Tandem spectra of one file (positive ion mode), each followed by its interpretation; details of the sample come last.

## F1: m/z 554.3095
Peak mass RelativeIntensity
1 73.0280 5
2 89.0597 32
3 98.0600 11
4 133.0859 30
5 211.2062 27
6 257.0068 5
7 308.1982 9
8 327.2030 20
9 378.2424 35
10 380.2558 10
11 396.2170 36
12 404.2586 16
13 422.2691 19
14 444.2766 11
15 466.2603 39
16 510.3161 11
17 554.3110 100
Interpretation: Ion formula C30H45NNaO7+; adduct and structure open. Another ion of the same compound would help confirm this. Retention time: 9.9 min.
Peaks:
  m/z 73.0280 C3H5O2+
  m/z 98.0600 C5H8NO+
  m/z 211.2062 C14H27O+
  m/z 257.0068 C11H6NaO6+
  m/z 308.1982 C19H27NNaO+
  m/z 378.2424 C25H32NO2+
  m/z 380.2558 C23H35NNaO2+
  m/z 396.2170 C24H30NO4+
  m/z 404.2586 C27H34NO2+
  m/z 422.2691 C27H36NO3+
  m/z 466.2603 C28H36NO5+
  m/z 554.3110 C30H45NNaO7+ precursor

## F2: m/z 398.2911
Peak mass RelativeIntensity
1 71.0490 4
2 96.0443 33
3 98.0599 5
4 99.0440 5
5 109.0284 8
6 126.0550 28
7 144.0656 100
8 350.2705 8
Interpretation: Ion formula C22H40NO5+; adduct and structure open. Retention time: 9.7 min.
Peaks:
  m/z 71.0490 C4H7O+
  m/z 96.0443 C5H6NO+
  m/z 98.0599 C5H8NO+
  m/z 99.0440 C5H7O2+
  m/z 109.0284 C6H5O2+
  m/z 126.0550 C6H8NO2+
  m/z 144.0656 C6H10NO3+
  m/z 350.2705 C21H36NO3+

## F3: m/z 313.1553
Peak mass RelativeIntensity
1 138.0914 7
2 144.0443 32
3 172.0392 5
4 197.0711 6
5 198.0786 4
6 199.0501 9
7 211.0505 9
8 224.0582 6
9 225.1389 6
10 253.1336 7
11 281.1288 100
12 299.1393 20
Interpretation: Likely formula C18H20N2O3 ([M+H]+, ion C18H21N2O3+). Retention time: 9.8 min.
Chance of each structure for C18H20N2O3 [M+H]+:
  CCCCCc1nc(C(=O)OC)c(-c2c[nH]c3ccccc23)o1 (in silico), p=0.13
  COC(=O)c1nc(CCC(C)C)oc1-c1c[nH]c2ccccc12 (in silico), p=0.06
  something else, p=0.81
Peaks:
  m/z 138.0914 C8H12NO+
  m/z 144.0443 C9H6NO+
  m/z 172.0392 C10H6NO2+
  m/z 197.0711 C12H9N2O+
  m/z 199.0501 C11H7N2O2+
  m/z 211.0505 C12H7N2O2+
  m/z 225.1389 C15H17N2+
  m/z 253.1336 C16H17N2O+
  m/z 281.1288 C17H17N2O2+
  m/z 299.1393 C17H19N2O3+

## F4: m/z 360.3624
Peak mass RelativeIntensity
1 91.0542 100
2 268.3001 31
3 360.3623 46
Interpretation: Ion formula C25H46N+; adduct and structure open. Class: Benzene and substituted derivatives. Retention time: 10.1 min.
Peaks:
  m/z 91.0542 C7H7+
  m/z 268.3001 C18H38N+
  m/z 360.3623 C25H46N+ precursor

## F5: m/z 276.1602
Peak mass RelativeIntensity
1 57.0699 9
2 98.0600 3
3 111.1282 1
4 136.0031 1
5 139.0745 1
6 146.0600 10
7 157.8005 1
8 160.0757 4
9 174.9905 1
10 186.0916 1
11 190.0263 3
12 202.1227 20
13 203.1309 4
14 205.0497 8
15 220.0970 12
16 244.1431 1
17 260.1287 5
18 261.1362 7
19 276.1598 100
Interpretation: Likely formula C16H21NO3 ([M+H]+, ion C16H22NO3+). Retention time: 9.8 min.
Peaks:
  m/z 57.0699 C4H9+
  m/z 98.0600 C5H8NO+
  m/z 139.0745 C8H11O2+
  m/z 146.0600 C9H8NO+
  m/z 160.0757 C10H10NO+
  m/z 186.0916 C12H12NO+
  m/z 202.1227 C13H16NO+
  m/z 203.1309 C13H17NO+•
  m/z 220.0970 C12H14NO3+
  m/z 260.1287 C15H18NO3+
  m/z 261.1362 C15H19NO3+•
  m/z 276.1598 C16H22NO3+ precursor

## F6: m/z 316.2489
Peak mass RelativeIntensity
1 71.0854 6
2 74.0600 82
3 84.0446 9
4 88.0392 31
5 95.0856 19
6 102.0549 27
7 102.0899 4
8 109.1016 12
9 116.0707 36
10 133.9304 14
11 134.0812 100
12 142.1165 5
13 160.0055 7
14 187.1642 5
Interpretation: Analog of Thr-C12:0 (CCCCCCCCCCCC(=O)NC(C(=O)O)C(C)O); mass difference +14.0157, +CH2. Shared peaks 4, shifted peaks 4. So [M+H]+ of C17H33NO4. Most simply one more CH2 (methylated form or homolog), position undetermined. Treat the relationship as a lead only. Retention time: 9.8 min.
Peaks:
  m/z 71.0854 C5H11+
  m/z 74.0600 C3H8NO+
  m/z 84.0446 C4H6NO+
  m/z 88.0392 C3H6NO2+
  m/z 95.0856 C7H11+
  m/z 102.0549 C4H8NO2+
  m/z 109.1016 C8H13+
  m/z 116.0707 C5H10NO2+
  m/z 134.0812 C5H12NO3+

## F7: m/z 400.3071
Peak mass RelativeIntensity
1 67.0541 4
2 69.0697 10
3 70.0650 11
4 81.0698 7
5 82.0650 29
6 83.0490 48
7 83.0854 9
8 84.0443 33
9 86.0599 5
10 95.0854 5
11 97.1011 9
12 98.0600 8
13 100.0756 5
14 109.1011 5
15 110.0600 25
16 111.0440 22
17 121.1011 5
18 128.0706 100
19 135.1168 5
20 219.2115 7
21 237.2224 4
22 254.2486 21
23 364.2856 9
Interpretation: Ion formula C22H42NO5+; adduct and structure open. Retention time: 9.9 min.
Peaks:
  m/z 67.0541 C5H7+
  m/z 69.0697 C5H9+
  m/z 70.0650 C4H8N+
  m/z 81.0698 C6H9+
  m/z 82.0650 C5H8N+
  m/z 83.0490 C5H7O+
  m/z 83.0854 C6H11+
  m/z 84.0443 C4H6NO+
  m/z 86.0599 C4H8NO+
  m/z 95.0854 C7H11+
  m/z 97.1011 C7H13+
  m/z 98.0600 C5H8NO+
  m/z 100.0756 C5H10NO+
  m/z 109.1011 C8H13+
  m/z 110.0600 C6H8NO+
  m/z 111.0440 C6H7O2+
  m/z 121.1011 C9H13+
  m/z 128.0706 C6H10NO2+
  m/z 135.1168 C10H15+
  m/z 219.2115 C16H27+
  m/z 254.2486 C16H32NO+
  m/z 364.2856 C22H38NO3+

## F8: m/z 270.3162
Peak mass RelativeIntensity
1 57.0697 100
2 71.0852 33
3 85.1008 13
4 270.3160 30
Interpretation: Ion formula C18H40N+; adduct and structure open. Class: Organonitrogen compounds. Retention time: 10.0 min.
Peaks:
  m/z 57.0697 C4H9+
  m/z 71.0852 C5H11+
  m/z 85.1008 C6H13+
  m/z 270.3160 C18H40N+ precursor

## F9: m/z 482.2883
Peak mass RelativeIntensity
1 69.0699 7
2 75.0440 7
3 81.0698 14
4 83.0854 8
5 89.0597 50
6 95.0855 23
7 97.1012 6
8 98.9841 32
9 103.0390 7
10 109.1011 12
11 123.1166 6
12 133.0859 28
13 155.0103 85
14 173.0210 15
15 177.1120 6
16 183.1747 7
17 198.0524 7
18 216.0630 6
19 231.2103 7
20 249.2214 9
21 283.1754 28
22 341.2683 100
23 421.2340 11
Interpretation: Ion formula C22H45NO8P+; adduct and structure open. Class: Glycerophospholipids. Retention time: 9.5 min.
Peaks:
  m/z 69.0699 C5H9+
  m/z 75.0440 C3H7O2+
  m/z 81.0698 C6H9+
  m/z 83.0854 C6H11+
  m/z 89.0597 C4H9O2+
  m/z 95.0855 C7H11+
  m/z 97.1012 C7H13+
  m/z 98.9841 H4O4P+
  m/z 103.0390 C4H7O3+
  m/z 109.1011 C8H13+
  m/z 123.1166 C9H15+
  m/z 133.0859 C6H13O3+
  m/z 155.0103 C3H8O5P+
  m/z 173.0210 C3H10O6P+
  m/z 177.1120 C8H17O4+
  m/z 183.1747 C12H23O+
  m/z 198.0524 C5H13NO5P+
  m/z 216.0630 C5H15NO6P+
  m/z 231.2103 C17H27+
  m/z 249.2214 C17H29O+
  m/z 341.2683 C20H37O4+
  m/z 421.2340 C20H38O7P+

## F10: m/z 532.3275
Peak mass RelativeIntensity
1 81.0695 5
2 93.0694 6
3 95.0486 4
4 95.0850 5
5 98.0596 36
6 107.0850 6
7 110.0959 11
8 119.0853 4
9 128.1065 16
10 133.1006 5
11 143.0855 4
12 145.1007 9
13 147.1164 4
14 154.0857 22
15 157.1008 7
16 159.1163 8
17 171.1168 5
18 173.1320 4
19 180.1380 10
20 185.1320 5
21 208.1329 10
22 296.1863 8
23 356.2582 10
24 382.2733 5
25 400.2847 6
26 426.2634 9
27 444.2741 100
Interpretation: Ion formula C30H46NO7+; adduct and structure open. Retention time: 9.9 min.
Peaks:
  m/z 81.0695 C6H9+
  m/z 93.0694 C7H9+
  m/z 95.0486 C6H7O+
  m/z 95.0850 C7H11+
  m/z 98.0596 C5H8NO+
  m/z 107.0850 C8H11+
  m/z 110.0959 C7H12N+
  m/z 119.0853 C9H11+
  m/z 128.1065 C7H14NO+
  m/z 133.1006 C10H13+
  m/z 143.0855 C11H11+
  m/z 145.1007 C11H13+
  m/z 147.1164 C11H15+
  m/z 154.0857 C8H12NO2+
  m/z 157.1008 C12H13+
  m/z 159.1163 C12H15+
  m/z 171.1168 C13H15+
  m/z 173.1320 C13H17+
  m/z 180.1380 C11H18NO+
  m/z 185.1320 C14H17+
  m/z 208.1329 C12H18NO2+
  m/z 296.1863 C16H26NO4+
  m/z 356.2582 C23H34NO2+
  m/z 382.2733 C25H36NO2+
  m/z 400.2847 C25H38NO3+
  m/z 426.2634 C26H36NO4+
  m/z 444.2741 C26H38NO5+

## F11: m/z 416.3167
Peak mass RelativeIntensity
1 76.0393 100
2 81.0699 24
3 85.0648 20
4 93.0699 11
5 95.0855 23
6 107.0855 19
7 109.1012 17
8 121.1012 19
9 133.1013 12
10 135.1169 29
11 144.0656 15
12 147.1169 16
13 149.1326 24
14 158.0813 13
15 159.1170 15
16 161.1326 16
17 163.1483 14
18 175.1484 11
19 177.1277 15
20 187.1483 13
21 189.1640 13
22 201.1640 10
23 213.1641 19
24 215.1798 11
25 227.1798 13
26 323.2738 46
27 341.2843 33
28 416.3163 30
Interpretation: Ion formula C26H42NO3+; adduct and structure open. Class: Steroids and steroid derivatives. Retention time: 9.6 min.
Peaks:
  m/z 76.0393 C2H6NO2+
  m/z 81.0699 C6H9+
  m/z 85.0648 C5H9O+
  m/z 93.0699 C7H9+
  m/z 95.0855 C7H11+
  m/z 107.0855 C8H11+
  m/z 109.1012 C8H13+
  m/z 121.1012 C9H13+
  m/z 133.1013 C10H13+
  m/z 135.1169 C10H15+
  m/z 144.0656 C6H10NO3+
  m/z 147.1169 C11H15+
  m/z 149.1326 C11H17+
  m/z 158.0813 C7H12NO3+
  m/z 159.1170 C12H15+
  m/z 161.1326 C12H17+
  m/z 163.1483 C12H19+
  m/z 175.1484 C13H19+
  m/z 177.1277 C12H17O+
  m/z 187.1483 C14H19+
  m/z 189.1640 C14H21+
  m/z 201.1640 C15H21+
  m/z 213.1641 C16H21+
  m/z 215.1798 C16H23+
  m/z 227.1798 C17H23+
  m/z 323.2738 C24H35+
  m/z 341.2843 C24H37O+
  m/z 416.3163 C26H42NO3+ precursor

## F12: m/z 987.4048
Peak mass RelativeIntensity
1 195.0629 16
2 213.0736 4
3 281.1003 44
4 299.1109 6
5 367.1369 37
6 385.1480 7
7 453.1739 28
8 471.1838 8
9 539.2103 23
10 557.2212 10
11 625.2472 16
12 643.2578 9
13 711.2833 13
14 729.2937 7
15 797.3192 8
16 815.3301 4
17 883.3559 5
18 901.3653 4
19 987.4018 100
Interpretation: Likely formula C44H68O23 ([M+Na]+, ion C44H68NaO23+). Class: Carboxylic acids and derivatives. Retention time: 9.5 min.
Chance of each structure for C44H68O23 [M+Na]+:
  CC(O)CC(=O)OC(C)CC(=O)OC(C)CC(=O)OC(C)CC(=O)OC(C)CC(=O)OC(C)CC(=O)OC(C)CC(=O)OC(C)CC(=O)OC(C)CC(=O)OC(C)CC(=O)OC(C)CC(=O)O (in silico), p=0.20
  something else, p=0.80
Peaks:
  m/z 195.0629 C8H12NaO4+
  m/z 213.0736 C8H14NaO5+
  m/z 281.1003 C12H18NaO6+
  m/z 299.1109 C12H20NaO7+
  m/z 367.1369 C16H24NaO8+
  m/z 471.1838 C20H32NaO11+
  m/z 797.3192 C36H54NaO18+
  m/z 883.3559 C40H60NaO20+
  m/z 901.3653 C40H62NaO21+
  m/z 987.4018 C44H68NaO23+ precursor

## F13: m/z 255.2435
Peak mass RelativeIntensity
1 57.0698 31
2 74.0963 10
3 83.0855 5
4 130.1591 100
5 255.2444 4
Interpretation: Likely formula C15H30N2O ([M+H]+, ion C15H31N2O+). Class: Organic carbonic acids and derivatives. Retention time: 9.9 min.
Chance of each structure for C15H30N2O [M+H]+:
  3-cyclohexyl-1,1-bis(2-methylpropyl)urea, CC(C)CN(CC(C)C)C(=O)NC1CCCCC1, p=0.34
  1,1-dibutyl-3-cyclohexylurea, CCCCN(CCCC)C(=O)NC1CCCCC1, p=0.14
  something else, p=0.52
Peaks:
  m/z 57.0698 C4H9+
  m/z 74.0963 C4H12N+
  m/z 83.0855 C6H11+
  m/z 130.1591 C8H20N+
  m/z 255.2444 C15H31N2O+ precursor

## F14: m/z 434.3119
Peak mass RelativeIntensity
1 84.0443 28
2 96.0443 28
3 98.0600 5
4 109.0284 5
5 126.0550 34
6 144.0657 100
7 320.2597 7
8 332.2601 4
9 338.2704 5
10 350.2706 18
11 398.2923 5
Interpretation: Likely formula C22H43NO7 ([M+H]+, ion C22H44NO7+). Class: Organooxygen compounds. Retention time: 9.7 min.
Chance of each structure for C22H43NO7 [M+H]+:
  CCCCCCCCCCCCCC(O)CC(=O)NC1C(O)OC(CO)C(O)C1O (in silico), p=0.08
  CCCCCCCCCCCCCC(O)CC(=O)NC(C=O)C(O)C(O)C(O)CO (in silico), p=0.07
  something else, p=0.85
Peaks:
  m/z 84.0443 C4H6NO+
  m/z 96.0443 C5H6NO+
  m/z 98.0600 C5H8NO+
  m/z 109.0284 C6H5O2+
  m/z 126.0550 C6H8NO2+
  m/z 144.0657 C6H10NO3+
  m/z 320.2597 C20H34NO2+
  m/z 338.2704 C20H36NO3+

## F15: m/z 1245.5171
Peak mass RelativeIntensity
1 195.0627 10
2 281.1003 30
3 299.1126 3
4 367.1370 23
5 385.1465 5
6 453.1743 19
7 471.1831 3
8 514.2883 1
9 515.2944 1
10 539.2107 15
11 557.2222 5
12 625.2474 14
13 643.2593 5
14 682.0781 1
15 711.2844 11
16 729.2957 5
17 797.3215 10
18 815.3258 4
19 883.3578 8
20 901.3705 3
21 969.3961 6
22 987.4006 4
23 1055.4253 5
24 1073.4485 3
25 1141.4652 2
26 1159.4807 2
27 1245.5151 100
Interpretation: Likely formula C56H86O29 ([M+Na]+, ion C56H86NaO29+). Retention time: 9.9 min.
Chance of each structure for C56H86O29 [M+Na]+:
  CC(O)CC(=O)OC(C)CC(=O)OC(C)CC(=O)OC(C)CC(=O)OC(C)CC(=O)OC(C)CC(=O)OC(C)CC(=O)OC(C)CC(=O)OC(C)CC(=O)OC(C)CC(=O)OC(C)CC(=O)OC(C)CC(=O)OC(C)CC(=O)OC(C)CC(=O)O (in silico), p=0.22
  something else, p=0.78
Peaks:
  m/z 195.0627 C8H12NaO4+
  m/z 281.1003 C12H18NaO6+
  m/z 299.1126 C14H19O7+
  m/z 367.1370 C16H24NaO8+
  m/z 385.1465 C16H26NaO9+
  m/z 471.1831 C20H32NaO11+
  m/z 515.2944 C37H39O2+
  m/z 987.4006 C44H68NaO23+
  m/z 1141.4652 C52H78NaO26+
  m/z 1245.5151 C56H86NaO29+ precursor

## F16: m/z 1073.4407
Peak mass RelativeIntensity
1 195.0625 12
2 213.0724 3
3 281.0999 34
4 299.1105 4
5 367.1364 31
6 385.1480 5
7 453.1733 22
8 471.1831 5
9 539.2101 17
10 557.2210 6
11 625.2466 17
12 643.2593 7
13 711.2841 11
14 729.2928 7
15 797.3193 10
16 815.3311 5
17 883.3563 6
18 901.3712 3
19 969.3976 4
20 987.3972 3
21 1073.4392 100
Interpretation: Likely formula C48H74O25 ([M+Na]+, ion C48H74NaO25+). Class: Carboxylic acids and derivatives. Retention time: 9.6 min.
Chance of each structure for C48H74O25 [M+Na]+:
  CC(O)CC(=O)OC(C)CC(=O)OC(C)CC(=O)OC(C)CC(=O)OC(C)CC(=O)OC(C)CC(=O)OC(C)CC(=O)OC(C)CC(=O)OC(C)CC(=O)OC(C)CC(=O)OC(C)CC(=O)OC(C)CC(=O)O (in silico), p=0.22
  something else, p=0.78
Peaks:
  m/z 195.0625 C8H12NaO4+
  m/z 281.0999 C12H18NaO6+
  m/z 299.1105 C12H20NaO7+
  m/z 367.1364 C16H24NaO8+
  m/z 453.1733 C20H30NaO10+
  m/z 471.1831 C20H32NaO11+
  m/z 625.2466 C28H42NaO14+
  m/z 729.2928 C32H50NaO17+
  m/z 797.3193 C36H54NaO18+
  m/z 1073.4392 C48H74NaO25+ precursor

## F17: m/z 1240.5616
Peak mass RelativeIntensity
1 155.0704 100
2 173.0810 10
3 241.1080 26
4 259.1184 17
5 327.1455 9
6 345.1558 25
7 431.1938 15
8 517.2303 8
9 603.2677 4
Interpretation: Likely formula C56H86O29 ([M+NH4]+, ion C56H90NO29+). Class: Carboxylic acids and derivatives. Retention time: 9.9 min.
Chance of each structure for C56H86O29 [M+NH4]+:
  CC(O)CC(=O)OC(C)CC(=O)OC(C)CC(=O)OC(C)CC(=O)OC(C)CC(=O)OC(C)CC(=O)OC(C)CC(=O)OC(C)CC(=O)OC(C)CC(=O)OC(C)CC(=O)OC(C)CC(=O)OC(C)CC(=O)OC(C)CC(=O)OC(C)CC(=O)O (in silico), p=0.21
  something else, p=0.79
Peaks:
  m/z 155.0704 C8H11O3+
  m/z 173.0810 C8H13O4+
  m/z 241.1080 C12H17O5+
  m/z 259.1184 C12H19O6+
  m/z 345.1558 C16H25O8+
  m/z 431.1938 C23H29NO7+•

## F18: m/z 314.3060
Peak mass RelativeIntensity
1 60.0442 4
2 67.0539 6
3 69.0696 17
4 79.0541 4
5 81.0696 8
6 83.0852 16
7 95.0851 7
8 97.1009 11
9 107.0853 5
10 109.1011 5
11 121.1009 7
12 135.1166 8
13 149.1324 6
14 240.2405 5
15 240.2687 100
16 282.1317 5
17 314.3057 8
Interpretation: Likely formula C19H39NO2 ([M+H]+, ion C19H40NO2+). Retention time: 9.7 min.
Peaks:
  m/z 60.0442 C2H6NO+
  m/z 67.0539 C5H7+
  m/z 69.0696 C5H9+
  m/z 79.0541 C6H7+
  m/z 81.0696 C6H9+
  m/z 83.0852 C6H11+
  m/z 95.0851 C7H11+
  m/z 97.1009 C7H13+
  m/z 107.0853 C8H11+
  m/z 109.1011 C8H13+
  m/z 121.1009 C9H13+
  m/z 135.1166 C10H15+
  m/z 149.1324 C11H17+
  m/z 240.2687 C16H34N+
  m/z 314.3057 C19H40NO2+ precursor

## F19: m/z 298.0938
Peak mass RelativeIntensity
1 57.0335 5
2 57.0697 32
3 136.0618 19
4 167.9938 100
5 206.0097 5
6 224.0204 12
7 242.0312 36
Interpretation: Likely formula C14H19NO2S2 ([M+H]+, ion C14H20NO2S2+). Class: Benzothiazoles. Retention time: 9.5 min.
Chance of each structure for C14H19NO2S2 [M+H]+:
  CC(C)(C)OCC(O)CSc1nc2ccccc2s1 (in silico), p=0.16
  something else, p=0.84
Peaks:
  m/z 57.0335 C3H5O+
  m/z 57.0697 C4H9+
  m/z 167.9938 C7H6NS2+
  m/z 224.0204 C10H10NOS2+
  m/z 242.0312 C10H12NO2S2+

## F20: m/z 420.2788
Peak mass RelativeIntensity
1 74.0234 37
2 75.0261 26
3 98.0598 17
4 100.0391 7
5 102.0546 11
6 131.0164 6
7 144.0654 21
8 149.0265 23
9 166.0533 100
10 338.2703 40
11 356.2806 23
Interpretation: Likely formula C21H41NO5S ([M+H]+, ion C21H42NO5S+). Class: Carboxylic acids and derivatives. Retention time: 10.0 min.
Chance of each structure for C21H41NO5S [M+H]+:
  CCCCCCCCCCCCCC(O)CC(=O)NC(CCS(C)=O)C(=O)O (in silico), p=0.15
  something else, p=0.85
Peaks:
  m/z 74.0234 C2H4NO2+
  m/z 75.0261 C3H7S+
  m/z 98.0598 C5H8NO+
  m/z 100.0391 C4H6NO2+
  m/z 102.0546 C4H8NO2+
  m/z 131.0164 C5H7O2S+
  m/z 144.0654 C6H10NO3+
  m/z 149.0265 C5H9O3S+
  m/z 166.0533 C5H12NO3S+
  m/z 338.2703 C20H36NO3+
  m/z 356.2806 C20H38NO4+

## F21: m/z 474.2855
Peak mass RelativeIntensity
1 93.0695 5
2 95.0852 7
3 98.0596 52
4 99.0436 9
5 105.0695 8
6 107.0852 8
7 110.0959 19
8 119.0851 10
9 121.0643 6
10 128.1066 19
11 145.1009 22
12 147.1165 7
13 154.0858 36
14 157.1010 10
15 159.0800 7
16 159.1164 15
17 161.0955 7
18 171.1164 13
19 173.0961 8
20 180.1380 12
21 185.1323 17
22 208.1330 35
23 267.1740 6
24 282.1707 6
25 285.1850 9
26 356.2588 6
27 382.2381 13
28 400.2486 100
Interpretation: Ion formula C27H40NO6+; adduct and structure open. Retention time: 9.5 min.
Peaks:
  m/z 93.0695 C7H9+
  m/z 95.0852 C7H11+
  m/z 98.0596 C5H8NO+
  m/z 99.0436 C5H7O2+
  m/z 105.0695 C8H9+
  m/z 107.0852 C8H11+
  m/z 110.0959 C7H12N+
  m/z 119.0851 C9H11+
  m/z 121.0643 C8H9O+
  m/z 128.1066 C7H14NO+
  m/z 145.1009 C11H13+
  m/z 147.1165 C11H15+
  m/z 154.0858 C8H12NO2+
  m/z 157.1010 C12H13+
  m/z 159.0800 C11H11O+
  m/z 159.1164 C12H15+
  m/z 161.0955 C11H13O+
  m/z 171.1164 C13H15+
  m/z 173.0961 C12H13O+
  m/z 180.1380 C11H18NO+
  m/z 185.1323 C14H17+
  m/z 208.1330 C12H18NO2+
  m/z 267.1740 C19H23O+
  m/z 282.1707 C15H24NO4+
  m/z 285.1850 C19H25O2+
  m/z 356.2588 C23H34NO2+
  m/z 382.2381 C24H32NO3+
  m/z 400.2486 C24H34NO4+

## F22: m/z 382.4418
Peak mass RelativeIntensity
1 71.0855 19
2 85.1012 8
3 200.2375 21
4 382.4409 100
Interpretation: Ion formula C26H56N+; adduct and structure open. Class: Organonitrogen compounds. Retention time: 10.1 min.
Peaks:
  m/z 71.0855 C5H11+
  m/z 85.1012 C6H13+
  m/z 200.2375 C13H30N+
  m/z 382.4409 C26H56N+ precursor

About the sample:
Source: Burkholderia
Instrument: Orbitrap ID-X
Sample: extract: methanol pellet extraction; method: Orbitrap ID-X LC-MS/MS; medium: 2S4G
Study: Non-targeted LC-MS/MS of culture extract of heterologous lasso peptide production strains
